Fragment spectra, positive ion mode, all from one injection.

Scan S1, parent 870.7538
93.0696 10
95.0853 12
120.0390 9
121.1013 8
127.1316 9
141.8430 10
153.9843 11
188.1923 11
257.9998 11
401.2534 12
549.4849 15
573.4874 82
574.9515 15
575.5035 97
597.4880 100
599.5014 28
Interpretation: Lipid: TG 52:5 (C55H96O6, [M+NH4]+). Sum composition; the individual chains are not resolved. RT = 841 s.
Fragment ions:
- 93.0696: C7H9+
- 95.0853: C7H11+
- 121.1013: C9H13+
- 573.4874: C37H65O4+
- 575.5035: C37H67O4+
- 597.4880: C39H65O4+
- 599.5014: C39H67O4+

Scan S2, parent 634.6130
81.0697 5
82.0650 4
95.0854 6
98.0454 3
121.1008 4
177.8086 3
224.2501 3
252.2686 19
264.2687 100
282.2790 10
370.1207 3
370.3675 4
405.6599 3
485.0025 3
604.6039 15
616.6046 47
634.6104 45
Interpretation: Level 3: Cer 18:1;O2/23:1 | C41H79NO3 | [M+H]+. RT = 837 s.
Fragment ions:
- 81.0697: C6H9+
- 82.0650: C5H8N+
- 95.0854: C7H11+
- 252.2686: C17H34N+
- 264.2687: C18H34N+
- 282.2790: C18H36NO+
- 634.6104: C41H80NO3+ precursor

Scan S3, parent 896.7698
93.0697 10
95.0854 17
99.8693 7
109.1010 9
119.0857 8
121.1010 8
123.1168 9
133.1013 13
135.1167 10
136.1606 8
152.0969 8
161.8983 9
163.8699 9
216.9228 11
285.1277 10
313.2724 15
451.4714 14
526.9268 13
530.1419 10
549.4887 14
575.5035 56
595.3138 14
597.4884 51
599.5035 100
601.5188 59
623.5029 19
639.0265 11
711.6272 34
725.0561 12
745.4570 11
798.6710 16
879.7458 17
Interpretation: Level 3: TG 54:6 | C57H98O6 | [M+NH4]+. Only the total of carbons and double bonds is known. RT = 828 s.
Fragment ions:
- 93.0697: C7H9+
- 95.0854: C7H11+
- 109.1010: C8H13+
- 119.0857: C9H11+
- 121.1010: C9H13+
- 123.1168: C9H15+
- 133.1013: C10H13+
- 135.1167: C10H15+
- 285.1277: C21H17O+
- 313.2724: C19H37O3+
- 549.4887: C35H65O4+
- 575.5035: C37H67O4+
- 597.4884: C39H65O4+
- 599.5035: C39H67O4+
- 601.5188: C39H69O4+
- 623.5029: C41H67O4+
- 711.6272: C47H83O4+
- 798.6710: C51H90O6+•

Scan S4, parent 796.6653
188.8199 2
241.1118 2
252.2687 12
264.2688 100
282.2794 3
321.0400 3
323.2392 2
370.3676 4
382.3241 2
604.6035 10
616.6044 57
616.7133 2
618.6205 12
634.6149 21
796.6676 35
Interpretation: Lipid: HexCer 18:1;O2/23:1 (C47H89NO8, [M+H]+). Double-bond positions are not determined. RT = 840 s.
Fragment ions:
- 252.2687: C17H34N+
- 264.2688: C18H34N+
- 604.6035: C40H78NO2+
- 796.6676: C47H90NO8+ precursor

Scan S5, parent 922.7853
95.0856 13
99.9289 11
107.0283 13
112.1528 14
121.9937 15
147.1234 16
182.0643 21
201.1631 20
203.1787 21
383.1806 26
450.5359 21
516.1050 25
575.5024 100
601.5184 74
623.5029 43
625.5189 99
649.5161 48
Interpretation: Level 3: TG 56:7 | C59H100O6 | [M+NH4]+. RT = 832 s.
Fragment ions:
- 95.0856: C7H11+
- 201.1631: C15H21+
- 203.1787: C15H23+
- 575.5024: C37H67O4+
- 601.5184: C39H69O4+
- 623.5029: C41H67O4+
- 625.5189: C41H69O4+

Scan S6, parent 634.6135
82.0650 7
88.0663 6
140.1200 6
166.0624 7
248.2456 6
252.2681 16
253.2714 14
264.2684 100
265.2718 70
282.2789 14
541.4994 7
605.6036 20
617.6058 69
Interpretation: ceramide; Cer 18:1;O2/23:1; C41H79NO3; [M+H]+. Double-bond positions are not determined. RT = 833 s.
Fragment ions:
- 82.0650: C5H8N+
- 252.2681: C17H34N+
- 264.2684: C18H34N+
- 282.2789: C18H36NO+

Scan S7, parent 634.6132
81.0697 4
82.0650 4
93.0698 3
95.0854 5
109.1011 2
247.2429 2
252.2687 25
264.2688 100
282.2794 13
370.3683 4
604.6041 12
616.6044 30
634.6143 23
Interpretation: Lipid: Cer 18:1;O2/23:1 (C41H79NO3, [M+H]+). RT = 829 s.
Fragment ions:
- 81.0697: C6H9+
- 95.0854: C7H11+
- 252.2687: C17H34N+
- 264.2688: C18H34N+
- 282.2794: C18H36NO+
- 370.3683: C23H48NO2+
- 634.6143: C41H80NO3+ precursor

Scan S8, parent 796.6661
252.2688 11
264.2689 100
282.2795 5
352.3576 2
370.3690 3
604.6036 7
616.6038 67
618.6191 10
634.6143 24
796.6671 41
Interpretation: Lipid: HexCer 18:1;O2/23:1 (C47H89NO8, [M+H]+). Double-bond positions are not determined. RT = 837 s.
Fragment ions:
- 252.2688: C17H34N+
- 264.2689: C18H34N+
- 282.2795: C18H36NO+
- 604.6036: C40H78NO2+
- 616.6038: C41H78NO2+
- 618.6191: C41H80NO2+
- 634.6143: C41H80NO3+
- 796.6671: C47H90NO8+ precursor

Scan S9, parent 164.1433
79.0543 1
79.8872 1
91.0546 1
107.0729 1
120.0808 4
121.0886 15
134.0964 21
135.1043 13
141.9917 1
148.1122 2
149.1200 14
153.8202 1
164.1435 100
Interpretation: C11H18N+; most likely C11H17N as [M+H]+. No structure assigned. Likely class: Pyridines and derivatives. Estimated probability 0.96. RT = 840 s.
Fragment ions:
- 79.0543: C6H7+
- 91.0546: C7H7+
- 120.0808: C8H10N+
- 121.0886: C8H11N+•
- 134.0964: C9H12N+
- 135.1043: C9H13N+•
- 148.1122: C10H14N+
- 149.1200: C10H15N+•
- 164.1435: C11H18N+ precursor

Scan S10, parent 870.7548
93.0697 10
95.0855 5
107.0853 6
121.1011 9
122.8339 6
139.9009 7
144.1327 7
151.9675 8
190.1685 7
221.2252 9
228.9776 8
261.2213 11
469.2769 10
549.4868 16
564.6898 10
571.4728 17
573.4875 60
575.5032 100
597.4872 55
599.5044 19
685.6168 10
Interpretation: Lipid: TG 52:5 (C55H96O6, [M+NH4]+). Only the total of carbons and double bonds is known. RT = 837 s.
Fragment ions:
- 93.0697: C7H9+
- 95.0855: C7H11+
- 107.0853: C8H11+
- 121.1011: C9H13+
- 221.2252: C16H29+
- 261.2213: C18H29O+
- 549.4868: C35H65O4+
- 571.4728: C37H63O4+
- 573.4875: C37H65O4+
- 575.5032: C37H67O4+
- 597.4872: C39H65O4+
- 599.5044: C39H67O4+

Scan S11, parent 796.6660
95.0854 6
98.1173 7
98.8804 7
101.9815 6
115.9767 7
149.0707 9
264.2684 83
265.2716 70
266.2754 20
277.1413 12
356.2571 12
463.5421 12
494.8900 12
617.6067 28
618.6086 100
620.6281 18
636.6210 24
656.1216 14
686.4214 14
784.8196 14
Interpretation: hexosylceramide; HexCer 18:1;O2/23:1; C47H89NO8; [M+H]+. RT = 834 s.
Fragment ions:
- 95.0854: C7H11+
- 101.9815: C2NO4+
- 264.2684: C18H34N+
- 356.2571: C23H34NO2+
- 618.6086: C45H78+•
- 636.6210: C45H80O+•

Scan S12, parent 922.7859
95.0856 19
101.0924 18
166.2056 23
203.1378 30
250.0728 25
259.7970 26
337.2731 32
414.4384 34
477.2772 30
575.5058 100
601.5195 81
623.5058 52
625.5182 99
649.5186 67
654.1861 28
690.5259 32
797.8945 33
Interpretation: Composition C59H104NO6+; not identified further. Likely class: Glycerolipids. Estimated probability 1.00. RT = 838 s.
Fragment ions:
- 95.0856: C7H11+
- 337.2731: C21H37O3+
- 575.5058: C40H65NO+•
- 601.5195: C39H69O4+
- 625.5182: C41H69O4+
- 649.5186: C43H69O4+

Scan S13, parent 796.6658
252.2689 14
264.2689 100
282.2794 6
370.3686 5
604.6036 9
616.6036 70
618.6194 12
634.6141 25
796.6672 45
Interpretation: hexosylceramide; HexCer 18:1;O2/23:1; C47H89NO8; [M+H]+. RT = 830 s.
Fragment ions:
- 252.2689: C17H34N+
- 264.2689: C18H34N+
- 282.2794: C18H36NO+
- 370.3686: C23H48NO2+
- 604.6036: C40H78NO2+
- 616.6036: C41H78NO2+
- 618.6194: C41H80NO2+
- 634.6141: C41H80NO3+
- 796.6672: C47H90NO8+ precursor

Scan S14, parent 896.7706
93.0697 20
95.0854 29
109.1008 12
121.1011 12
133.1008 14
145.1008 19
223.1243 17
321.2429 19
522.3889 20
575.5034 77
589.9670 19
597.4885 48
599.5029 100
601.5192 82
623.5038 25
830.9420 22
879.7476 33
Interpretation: triacylglycerol; TG 54:6; C57H98O6; [M+NH4]+. Only the total of carbons and double bonds is known. RT = 838 s.
Fragment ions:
- 93.0697: C7H9+
- 95.0854: C7H11+
- 109.1008: C8H13+
- 121.1011: C9H13+
- 133.1008: C10H13+
- 145.1008: C11H13+
- 321.2429: C20H33O3+
- 575.5034: C37H67O4+
- 597.4885: C39H65O4+
- 599.5029: C39H67O4+
- 601.5192: C39H69O4+
- 623.5038: C41H67O4+

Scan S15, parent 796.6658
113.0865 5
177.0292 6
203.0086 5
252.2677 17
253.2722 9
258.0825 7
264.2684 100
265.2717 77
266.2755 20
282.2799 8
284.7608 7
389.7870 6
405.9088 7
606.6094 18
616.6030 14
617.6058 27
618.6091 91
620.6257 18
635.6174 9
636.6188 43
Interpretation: Level 3: HexCer 18:1;O2/23:1 | C47H89NO8 | [M+H]+. Double-bond positions are not determined. RT = 831 s.
Fragment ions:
- 252.2677: C17H34N+
- 264.2684: C18H34N+
- 606.6094: C44H78+•
- 616.6030: C41H78NO2+
- 618.6091: C45H78+•
- 620.6257: C45H80+•
- 636.6188: C45H80O+•

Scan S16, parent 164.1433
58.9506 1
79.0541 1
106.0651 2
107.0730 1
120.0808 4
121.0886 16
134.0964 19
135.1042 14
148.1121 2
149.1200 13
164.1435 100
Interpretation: C11H18N+; most likely C11H17N as [M+H]+. No structure assigned. Likely class: Pyridines and derivatives. Estimated probability 0.97. RT = 836 s.
Fragment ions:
- 79.0541: C6H7+
- 106.0651: C7H8N+
- 120.0808: C8H10N+
- 121.0886: C8H11N+•
- 134.0964: C9H12N+
- 135.1042: C9H13N+•
- 148.1121: C10H14N+
- 149.1200: C10H15N+•
- 164.1435: C11H18N+ precursor

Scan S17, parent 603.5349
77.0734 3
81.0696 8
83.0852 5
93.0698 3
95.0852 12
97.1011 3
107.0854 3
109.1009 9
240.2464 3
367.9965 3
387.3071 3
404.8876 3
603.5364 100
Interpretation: C39H71O4+; most likely C39H72O5 as [M+H-H2O]+. No structure assigned. Likely class: Glycerolipids. Estimated probability 0.91. RT = 834 s.
Fragment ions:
- 81.0696: C6H9+
- 83.0852: C6H11+
- 93.0698: C7H9+
- 95.0852: C7H11+
- 97.1011: C7H13+
- 107.0854: C8H11+
- 109.1009: C8H13+
- 603.5364: C39H71O4+ precursor

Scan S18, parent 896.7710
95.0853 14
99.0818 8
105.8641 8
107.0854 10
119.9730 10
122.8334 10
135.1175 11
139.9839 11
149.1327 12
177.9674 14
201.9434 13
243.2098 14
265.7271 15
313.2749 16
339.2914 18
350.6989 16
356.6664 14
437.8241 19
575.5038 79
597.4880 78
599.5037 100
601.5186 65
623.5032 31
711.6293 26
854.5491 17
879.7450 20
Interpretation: Level 3: TG 54:6 | C57H98O6 | [M+NH4]+. RT = 835 s.
Fragment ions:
- 95.0853: C7H11+
- 107.0854: C8H11+
- 135.1175: C10H15+
- 149.1327: C11H17+
- 243.2098: C18H27+
- 339.2914: C24H37N+•
- 575.5038: C37H67O4+
- 597.4880: C39H65O4+
- 599.5037: C39H67O4+
- 601.5186: C39H69O4+
- 623.5032: C41H67O4+
- 711.6293: C47H83O4+
- 879.7450: C57H99O6+

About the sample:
Mass spectrometer: Orbitrap Fusion Lumos
Run type: blank
Method: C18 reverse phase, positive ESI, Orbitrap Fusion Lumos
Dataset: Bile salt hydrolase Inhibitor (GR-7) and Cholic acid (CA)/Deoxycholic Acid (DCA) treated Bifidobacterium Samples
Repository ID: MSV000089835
